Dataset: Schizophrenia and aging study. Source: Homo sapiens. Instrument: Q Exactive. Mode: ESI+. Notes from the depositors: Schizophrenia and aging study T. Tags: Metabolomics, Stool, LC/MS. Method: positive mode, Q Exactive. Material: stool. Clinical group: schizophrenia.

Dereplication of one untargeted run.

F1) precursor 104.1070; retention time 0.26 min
58.066 11 C3H8N+ loss of C2H6O
60.081 16 C3H10N+ loss of C2H4O
62.060 23 C2H8NO+ loss of C3H6
69.070 2 C5H9+ loss of H2O + NH3
71.029 1
80.035 2
81.033 1
82.014 1
86.060 8
86.096 11 C5H12N+ loss of H2O
86.993 1
87.044 4
87.100 1
100.024 3
102.022 1
104.107 100 C5H14NO+ (precursor)
What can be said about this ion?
Composition C5H14NO+; not identified further. Estimated probability 1.00.

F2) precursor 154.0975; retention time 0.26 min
95.060 100 C5H7N2+ from *CCc1c[nH]cn1
96.064 6
102.022 3
112.087 29 C5H10N3+ loss of C2H2O
130.017 6
136.087 24 C7H10N3+ loss of H2O
137.071 13 C7H9N2O+ loss of NH3
154.097 40 C7H12N3O+ (precursor)
What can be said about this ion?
N-Acetylhistamine, CC(=O)NCCc1c[nH]cn1; C7H11N3O, [M+H]+. No standard was run. Estimated probability 0.91.
Ranked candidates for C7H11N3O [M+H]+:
N-Acetylhistamine, CC(=O)NCCc1c[nH]cn1 (91%)
not listed (9%)

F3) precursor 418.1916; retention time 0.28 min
59.050 5
81.034 4 C5H5O+
85.028 40 C4H5O2+
97.028 74 C5H5O2+
98.032 4
99.044 3 C5H7O2+
103.039 4 C4H7O3+
117.055 5
127.039 8 C6H7O3+
127.076 5 C7H11O2+
143.070 100 C7H11O3+
144.074 8
145.050 5 C6H9O4+
173.081 5 C8H13O4+
185.081 8 C9H13O4+
203.092 19 C9H15O5+
What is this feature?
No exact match. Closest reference: Palatinose, OCC1OC(OCC2OC(O)(CO)C(O)C2O)C(O)C(O)C1O ([M+NH4]+ 360.1500), shifted by +58.0419 (+C3H6O). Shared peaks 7, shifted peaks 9. Formula C15H28O12, [M+NH4]+. Treat the relationship as a lead only.

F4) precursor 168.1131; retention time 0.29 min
84.960 4
95.060 100 C5H7N2+ from *CCc1c[nH]cn1
96.044 6 C5H6NO+ loss of C3H8N2
96.064 6
109.076 14 C6H9N2+ loss of C2H5NO
112.087 34 C5H10N3+ from *NCCc1c[nH]cn1
118.035 5
126.103 3
128.019 15
130.982 3
144.998 7
146.030 11
150.055 6
150.103 25 C8H12N3+ loss of H2O
152.071 4
168.113 51 C8H14N3O+ (precursor)
Best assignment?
[M+H]+ of C8H13N3O; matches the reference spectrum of CCC(=O)NCCc1c[nH]cn1.

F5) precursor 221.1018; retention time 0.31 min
57.034 7 C3H5O+
59.050 19 C3H7O+
69.034 19 C4H5O+
73.029 9 C3H5O2+
81.034 10 C5H5O+
83.049 6 C5H7O+
85.028 73 C4H5O2+
87.044 10 C4H7O2+
97.028 98 C5H5O2+
98.032 7
99.044 12 C5H7O2+
101.060 8 C5H9O2+
103.039 8 C4H7O3+
109.028 6 C6H5O2+
113.060 100 C6H9O2+
114.063 5
127.039 27 C6H7O3+ loss of C3H10O3
129.055 9 C6H9O3+ loss of C3H8O3
143.070 15 C7H11O3+ loss of C2H6O3
145.050 6 C6H9O4+ loss of C3H8O2
155.070 15 C8H11O3+ loss of CH6O3
185.081 6 C9H13O4+ loss of 2 H2O
Annotation?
Composition C9H17O6+; not identified further. Estimated probability 0.99.

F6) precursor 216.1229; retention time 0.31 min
55.055 19 C4H7+
70.065 42 C4H8N+
72.081 4
83.049 7 C5H7O+
95.060 3
100.076 9 C5H10NO+
101.060 75 C5H9O2+
102.063 3
114.055 4 C5H8NO2+
116.071 83 C5H10NO2+
117.074 5
126.055 3
133.076 3
137.071 3
158.081 3
167.082 4
170.118 14 C9H16NO2+ loss of CH2O2
172.133 3
179.081 7
197.093 5
198.113 14 C10H16NO3+ loss of H2O
216.123 100 C10H18NO4+ (precursor)
Identity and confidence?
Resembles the [M+H]+ spectrum of 3-hydroxypentanoyl leucine (CCC(O)CC(=O)NC(CC(C)C)C(=O)O, m/z 232.1543); the precursor differs by -CH4. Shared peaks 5, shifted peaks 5. So [M+H]+ of C10H17NO4. The formula is firmer than the structure.

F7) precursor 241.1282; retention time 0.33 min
57.034 17 C3H5O+
61.029 10 C2H5O2+
69.034 100 C4H5O+
70.065 10
71.049 7 C4H7O+
75.044 8 C3H7O2+
81.034 16 C5H5O+
83.049 29 C5H7O+
85.028 23 C4H5O2+
87.044 17 C4H7O2+
99.044 22 C5H7O2+
101.060 10 C5H9O2+
111.044 36 C6H7O2+
126.066 11
129.055 41 C6H9O3+
147.065 26 C6H11O4+ loss of C3H10O3
150.055 13
164.071 11
165.076 8 C6H13O5+ loss of C3H8O2
194.082 18
195.085 8
241.129 11 C9H21O7+ (precursor)
Identity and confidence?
Ion C9H21O7+, likely [M+H]+ of C9H20O7; structure open. Estimated probability 0.98.
Ranked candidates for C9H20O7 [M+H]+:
6-(2-hydroxypropoxy)hexane-1,2,3,4,5-pentol, CC(O)COCC(O)C(O)C(O)C(O)CO (44%)
6-(1-hydroxypropoxy)hexane-1,2,3,4,5-pentol, CCC(O)OCC(O)C(O)C(O)C(O)CO (6%)
CC(CO)OCC(O)C(O)C(O)C(O)CO (in silico) (3%)
not listed (47%)

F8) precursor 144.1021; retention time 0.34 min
84.081 3
84.960 7
85.076 5
86.060 18 C4H8NO+ loss of C3H6O
86.096 8 C5H12N+ loss of C2H2O2
98.096 100 C6H12N+ loss of CH2O2
99.100 7
100.112 10 C6H14N+ loss of CO2
103.087 3
128.107 6
144.102 36 C7H14NO2+ (precursor)
What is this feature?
Composition C7H14NO2+; not identified further. Estimated probability 1.00.

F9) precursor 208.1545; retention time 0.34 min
59.050 8 C3H7O+
70.065 13 C4H8N+
72.045 4 C3H6NO+
74.060 4 C3H8NO+
86.060 3 C4H8NO+
86.096 9 C5H12N+
87.044 5 C4H7O2+
88.076 10 C4H10NO+
96.044 3 C5H6NO+
96.081 4 C6H10N+
97.028 9 C5H5O2+
113.060 3 C6H9O2+ loss of C3H13NO2
114.091 10 C6H12NO+ loss of C3H10O3
132.102 7 C6H14NO2+ loss of C3H8O2
146.118 34 C7H16NO2+ loss of C2H6O2
147.121 3
150.055 10
150.112 10 C6H16NO3+ loss of C3H6O
155.070 4
173.081 4
192.066 5
208.154 100 C9H22NO4+ (precursor)
What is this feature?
Composition C9H22NO4+; not identified further. Estimated probability 0.99.

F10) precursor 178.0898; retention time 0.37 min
58.066 5 C3H8N+
61.011 4
84.081 16 C5H10N+ loss of C2H6O2S
85.065 3
87.026 6 C4H7S+ loss of C3H9NO2
102.055 7 C4H8NO2+ loss of C3H8S
130.086 16 C6H12NO2+ loss of CH4S
131.975 6
132.084 23 C6H14NS+ loss of CH2O2
133.032 100 C5H9O2S+ loss of C2H7N
134.035 7
178.090 29 C7H16NO2S+ (precursor)
Which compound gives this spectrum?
Ion C7H16NO2S+, likely [M+H]+ of C7H15NO2S; structure open. Class: Carboxylic acids and derivatives. Estimated probability 0.98.
Ranked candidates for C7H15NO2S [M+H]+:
2-(dimethylamino)-4-methylsulfanylbutanoic acid, CSCCC(C(=O)O)N(C)C (35%)
2-(ethylamino)-4-methylsulfanylbutanoic acid, CCNC(CCSC)C(=O)O (6%)
not listed (59%)

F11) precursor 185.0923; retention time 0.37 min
60.045 17 C2H6NO+
70.065 65 C4H8N+
84.081 11 C5H10N+
84.960 30
86.096 55 C5H12N+ loss of C3HNO3
95.060 11 C5H7N2+ loss of C3H6O3
114.956 28
115.964 13
116.972 19
117.980 26
121.076 17 C7H9N2+ loss of CH2O2 + H2O
128.071 16 C6H10NO2+ loss of C2H3NO
128.951 19
137.071 13 C7H9N2O+ loss of CH4O2
139.087 19 C7H11N2O+ loss of CH2O2
140.071 31 C7H10NO2+ loss of CH3NO
149.071 74 C8H9N2O+ loss of 2 H2O
157.097 26 C7H13N2O2+ loss of CO
163.940 14
166.050 11
167.082 62 C8H11N2O2+ loss of H2O
185.092 100 C8H13N2O3+ (precursor)
Identity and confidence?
Ion C8H13N2O3+, likely [M+H]+ of C8H12N2O3; structure open. Estimated probability 0.72.

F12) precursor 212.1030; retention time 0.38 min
70.065 17 C4H8N+
84.081 4
85.065 8 C5H9O+
88.076 10 C4H10NO+
96.044 6 C5H6NO+
112.087 8 C5H10N3+
123.092 9 C7H11N2+ loss of C2H3NO3
125.071 39 C6H9N2O+ loss of C3H5NO2
128.951 13
153.066 12 C7H9N2O2+ loss of C2H5NO
153.102 4
166.086 5
167.081 4 C8H11N2O2+ loss of CH3NO
168.065 4
176.071 4
180.102 9
194.082 9
194.118 5
195.077 100 C9H11N2O3+ loss of NH3
195.113 8
196.080 10
212.103 10 C9H14N3O3+ (precursor)
Identity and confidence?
Ion C9H14N3O3+, likely [M+H]+ of C9H13N3O3; structure open. Class: Carboxylic acids and derivatives. Estimated probability 0.83.

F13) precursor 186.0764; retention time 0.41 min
55.935 6
83.049 3
84.044 6 C4H6NO+
84.960 3
105.935 4
112.076 26 C6H10NO+ loss of C2H2O3
128.951 5
140.071 100 C7H10NO2+ loss of CH2O2
141.074 9
142.087 3
163.940 6
167.053 3
170.081 12
186.076 11 C8H12NO4+ (precursor)
Annotation?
Composition C8H12NO4+; not identified further. Estimated probability 1.00.
Ranked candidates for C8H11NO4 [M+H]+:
1-(2-oxopropanoyl)pyrrolidine-2-carboxylic acid, CC(=O)C(=O)N1CCCC1C(=O)O (23%)
not listed (77%)

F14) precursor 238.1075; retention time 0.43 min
84.081 6 C5H10N+
84.960 5
85.029 9 C4H5O2+
86.096 6 C5H12N+
89.060 14 C4H9O2+
97.028 25 C5H5O2+
140.035 9 C6H6NO3+ loss of C6H10O
143.071 14 C7H11O3+ loss of C5H5NO
148.112 5 C10H14N+ loss of C2H2O4
165.103 9
174.092 8 C11H12NO+ loss of CH2O2 + H2O
175.123 11
179.118 6
185.081 6 C9H13O4+ loss of C3H3N
192.102 12 C11H14NO2+ loss of CH2O2
193.097 5
193.135 5
202.087 5 C12H12NO2+ loss of 2 H2O
211.145 9
220.097 81 C12H14NO3+ loss of H2O
221.101 8
238.107 100 C12H16NO4+ (precursor)
Identity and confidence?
Composition C12H16NO4+; not identified further. Estimated probability 0.98.

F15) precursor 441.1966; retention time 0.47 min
57.034 7 C3H5O+
59.050 9 C3H7O+
81.034 16 C5H5O+
85.028 50 C4H5O2+
87.044 13 C4H7O2+
97.028 29 C5H5O2+
101.060 34 C5H9O2+
111.044 5 C6H7O2+
113.060 18 C6H9O2+
118.877 5
127.039 11 C6H7O3+
127.076 6 C7H11O2+
141.054 6 C7H9O3+
143.070 100 C7H11O3+
144.074 6
155.070 7 C8H11O3+
161.081 17 C7H13O4+
185.081 15 C9H13O4+
232.922 5
242.954 7
266.158 5
313.305 6
Which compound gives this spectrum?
Composition C18H33O12+; not identified further. Estimated probability 0.92.

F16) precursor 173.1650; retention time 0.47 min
71.049 6 C4H7O+
86.096 100 C5H12N+ loss of C4H9NO
87.100 6
100.076 8 C5H10NO+ loss of C4H11N
103.123 7 C5H15N2+ loss of C4H6O
114.091 3
156.138 46 C9H18NO+ loss of NH3
157.141 4
173.165 56 C9H21N2O+ (precursor)
Which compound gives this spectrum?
Ion C9H21N2O+, likely [M+H]+ of C9H20N2O; structure open. Class: Carboximidic acids and derivatives. Estimated probability 0.99.
Ranked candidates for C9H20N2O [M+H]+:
N-(5-aminopentyl)butanamide, CCCC(=O)NCCCCCN (in silico) (11%)
N-(5-aminopentyl)-2-methylpropanamide, CC(C)C(=O)NCCCCCN (5%)
not listed (84%)

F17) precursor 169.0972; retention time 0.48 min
81.070 2
100.112 4
109.065 5 C7H9O+ loss of CH4N2O
111.044 4 C6H7O2+ loss of C2H6N2
121.076 5 C7H9N2+ loss of CH4O2
124.076 3 C7H10NO+ loss of CH3NO
128.020 4
133.076 42 C8H9N2+ loss of 2 H2O
134.080 5
139.087 5 C7H11N2O+ loss of CH2O
140.071 2
146.030 3
151.087 65 C8H11N2O+ loss of H2O
152.071 2
152.090 7
153.066 3 C7H9N2O2+ loss of CH4
154.123 4
169.097 100 C8H13N2O2+ (precursor)
Which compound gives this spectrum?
Ion C8H13N2O2+, likely [M+H]+ of C8H12N2O2; structure open. Estimated probability 0.94.
Ranked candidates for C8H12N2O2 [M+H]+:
2-[5-(2-hydroxyethyl)pyrazin-2-yl]ethanol, OCCc1cnc(CCO)cn1 (30%)
2-[3-(2-hydroxyethyl)pyrazin-2-yl]ethanol, OCCc1nccnc1CCO (11%)
not listed (59%)

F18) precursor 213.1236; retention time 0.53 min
72.081 6 C4H10N+
86.096 11 C5H12N+
88.076 11 C4H10NO+
89.060 7 C4H9O2+
90.948 5
102.055 7 C4H8NO2+
116.071 5 C5H10NO2+ loss of C5H7NO
121.076 8 C7H9N2+ loss of C3H8O3
133.076 13 C8H9N2+ loss of C2H8O3
139.073 10
147.092 6 C9H11N2+ loss of CH6O3
149.108 8 C9H13N2+ loss of CH2O2 + H2O
159.091 7 C10H11N2+ loss of 3 H2O
165.102 6 C9H13N2O+ loss of CH4O2
170.080 11
177.102 68 C10H13N2O+ loss of 2 H2O
178.106 7
185.104 27
195.113 100 C10H15N2O2+ loss of H2O
196.061 8
196.116 6
213.123 77 C10H17N2O3+ (precursor)
Annotation?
Ion C10H17N2O3+, likely [M+H]+ of C10H16N2O3; structure open. Estimated probability 0.97.
Ranked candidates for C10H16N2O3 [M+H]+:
OCCc1cnc(CCO)c(CCO)n1 (in silico) (16%)
not listed (84%)

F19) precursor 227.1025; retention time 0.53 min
70.065 100 C4H8N+
84.044 31 C4H6NO+
84.081 28 C5H10N+
90.977 43
98.060 8 C5H8NO+
113.964 7
116.071 30 C5H10NO2+
128.071 7 C6H10NO2+ loss of C4H5NO2
128.951 7
151.087 6 C8H11N2O+ loss of C2H4O3
163.086 9 C9H11N2O+ loss of CH2O2 + H2O
163.940 17
167.082 10 C8H11N2O2+ loss of C2H4O2
181.097 53 C9H13N2O2+ loss of CH2O2
181.134 16
183.113 6 C9H15N2O2+ loss of CO2
191.082 6 C10H11N2O2+ loss of 2 H2O
208.944 6
209.092 71 C10H13N2O3+ loss of H2O
210.096 7
210.124 11
227.102 54 C10H15N2O4+ (precursor)
Identity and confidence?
Ion C10H15N2O4+, likely [M+H]+ of C10H14N2O4; structure open. Class: Carboxylic acids and derivatives. Estimated probability 0.94.
Ranked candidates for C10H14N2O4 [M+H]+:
Cyclo(Pro-Glu), O=C(O)CCC1NC(=O)C2CCCN2C1=O (18%)
not listed (82%)

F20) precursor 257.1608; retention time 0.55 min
70.065 17 C4H8N+
89.060 2
100.076 17 C5H10NO+
112.076 4 C6H10NO+
113.071 5 C5H9N2O+
128.071 2 C6H10NO2+
152.107 5 C9H14NO+
153.138 4 C9H17N2+
154.122 6 C9H16NO+
170.117 2 C9H16NO2+ loss of C2H5N3O
179.118 5 C10H15N2O+ loss of CH6N2O2
195.113 3 C10H15N2O2+ loss of CH6N2O
197.129 42 C10H17N2O2+ loss of CH4N2O
198.113 32 C10H16NO3+ loss of CH5N3
198.132 5
199.116 6
216.009 2
216.950 2
234.961 3
239.150 11 C11H19N4O2+ loss of H2O
240.134 11 C11H18N3O3+ loss of NH3
257.161 100 C11H21N4O3+ (precursor)
Which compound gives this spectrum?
Ion C11H21N4O3+, likely [M+H]+ of C11H20N4O3; structure open. Estimated probability 0.85.

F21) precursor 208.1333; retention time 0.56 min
55.055 17 C4H7+
59.050 4 C3H7O+
70.065 9 C4H8N+
83.049 6 C5H7O+
84.044 2
84.960 4
87.044 7 C4H7O2+
91.888 2
101.060 27 C5H9O2+
103.039 3
105.034 3
108.081 70 C7H10N+
109.084 4
148.112 3
181.097 5
184.969 4
192.066 5
208.133 100 C12H18NO2+ (precursor)
Best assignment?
Composition C12H18NO2+; not identified further. Estimated probability 1.00.

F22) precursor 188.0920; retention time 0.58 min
62.060 7 C2H8NO+
70.065 7 C4H8N+
83.049 5 C5H7O+
84.044 6 C4H6NO+
86.060 5 C4H8NO+
86.096 9 C5H12N+
95.085 14 C7H11+ loss of CH3NO4
100.076 7 C5H10NO+ loss of C3H4O3
111.044 11 C6H7O2+ loss of C2H7NO2
113.096 6 C7H13O+ loss of CHNO3
114.037 9
124.076 10 C7H10NO+ loss of CH2O2 + H2O
128.071 22 C6H10NO2+ loss of C2H4O2
130.123 7
142.086 100 C7H12NO2+ loss of CH2O2
143.090 8
144.102 7 C7H14NO2+ loss of CO2
152.070 15 C8H10NO2+ loss of 2 H2O
166.987 5
170.081 44 C8H12NO3+ loss of H2O
171.084 8
188.092 23 C8H14NO4+ (precursor)
What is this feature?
Ion C8H14NO4+, likely [M+H]+ of C8H13NO4; structure open. Estimated probability 0.84.
Ranked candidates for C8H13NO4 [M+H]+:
2-amino-6,7-dioxooctanoic acid, CC(=O)C(=O)CCCC(N)C(=O)O (16%)
2-acetamido-6-oxohexanoic acid, CC(=O)NC(CCCC=O)C(=O)O (3%)
not listed (81%)

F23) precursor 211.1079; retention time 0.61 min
70.066 9 C4H8N+
87.044 9 C4H7O2+
89.060 24 C4H9O2+
98.060 19 C5H8NO+
133.077 8 C8H9N2+ loss of C2H6O3
133.086 13 C6H13O3+ loss of C4H2N2
140.071 100 C7H10NO2+ loss of C3H5NO
147.092 8 C9H11N2+ loss of CH2O2 + H2O
149.060 15 C9H9O2+ loss of CH6N2O
151.039 7 C8H7O3+ loss of C2H8N2
154.087 13 C8H12NO2+ loss of C2H3NO
163.087 8 C9H11N2O+ loss of CH4O2
165.102 7 C9H13N2O+ loss of CH2O2
166.086 9 C9H12NO2+ loss of CH3NO
175.087 12 C10H11N2O+ loss of 2 H2O
177.103 7
185.104 7
193.098 21 C10H13N2O2+ loss of H2O
194.082 13 C10H12NO3+ loss of NH3
195.113 9
195.122 8
211.108 49 C10H15N2O3+ (precursor)
Identity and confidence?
Ion C10H15N2O3+, likely [M+H]+ of C10H14N2O3; structure open. Estimated probability 0.77.

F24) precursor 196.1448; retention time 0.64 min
57.070 4
95.060 100 C5H7N2+
96.064 5
112.087 55 C5H10N3+ loss of C5H8O
113.090 4
131.951 3
149.962 4
178.134 15 C10H16N3+ loss of H2O
196.145 46 C10H18N3O+ (precursor)
What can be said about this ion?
Ion C10H18N3O+, likely [M+H]+ of C10H17N3O; structure open. Class: Fatty Acyls. Estimated probability 0.99.

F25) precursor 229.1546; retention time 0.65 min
69.070 4 C5H9+
70.065 47 C4H8N+
71.069 4
84.081 92 C5H10N+
84.960 6
85.084 6
86.096 100 C5H12N+
95.085 3
100.076 5
112.076 4
116.071 9 C5H10NO2+
118.086 4
121.065 3
130.087 9
138.092 6
165.139 11
183.149 66 C10H19N2O+ loss of CH2O2
184.097 5
184.153 8
192.911 5
215.094 21
229.155 39 C11H21N2O3+ (precursor)
Identity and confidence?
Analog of 2-methyl-2-(piperidin-1-yl)propanoic acid (CC(C)(C(=O)O)N1CCCCC1); mass difference +57.0215, +C2H3NO. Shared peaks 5, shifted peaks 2. Ion C11H21N2O3+, neutral C11H20N2O3. The link is tentative.
